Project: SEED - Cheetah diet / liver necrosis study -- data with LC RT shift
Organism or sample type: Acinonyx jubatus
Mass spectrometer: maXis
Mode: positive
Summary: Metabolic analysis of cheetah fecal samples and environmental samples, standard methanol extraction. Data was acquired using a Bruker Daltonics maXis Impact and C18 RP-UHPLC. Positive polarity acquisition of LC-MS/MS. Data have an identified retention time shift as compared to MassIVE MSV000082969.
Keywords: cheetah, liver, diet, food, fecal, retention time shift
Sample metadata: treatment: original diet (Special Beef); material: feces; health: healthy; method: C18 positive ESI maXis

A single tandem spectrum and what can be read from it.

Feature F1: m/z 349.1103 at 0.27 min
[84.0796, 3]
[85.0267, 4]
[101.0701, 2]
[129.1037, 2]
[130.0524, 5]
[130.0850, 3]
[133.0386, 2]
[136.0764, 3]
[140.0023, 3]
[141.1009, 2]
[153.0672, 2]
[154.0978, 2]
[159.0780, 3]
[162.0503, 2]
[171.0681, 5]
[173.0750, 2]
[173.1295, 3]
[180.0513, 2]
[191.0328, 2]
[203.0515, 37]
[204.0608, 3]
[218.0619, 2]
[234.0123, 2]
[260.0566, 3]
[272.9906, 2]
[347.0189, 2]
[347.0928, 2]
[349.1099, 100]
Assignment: C12H22NaO10+; most likely C12H22O10 as [M+Na]+. No structure assigned. (p = 0.90).
Structure candidates for C12H22O10 [M+Na]+, most likely first: Neohesperidose, CC1OC(OC2C(O)OC(CO)C(O)C2O)C(O)C(O)C1O (47%) | CC1OC(OC2OC(CO)C(O)C(O)C2O)C(O)C(O)C1O (8%) | beta-Glcp-(1->3)-Fucp, CC1OC(O)C(O)C(OC2OC(CO)C(O)C(O)C2O)C1O (7%) | beta-Fucp-(1->3)-Glcp, CC1OC(OC2C(O)C(O)OC(CO)C2O)C(O)C(O)C1O (4%) | something else (34%)
Peak formulas, by exact mass: m/z 85.0267 C2H6NaO2+ | m/z 191.0328 C10H7O4+ | m/z 203.0515 C6H12NaO6+ | m/z 349.1099 C12H22NaO10+ precursor
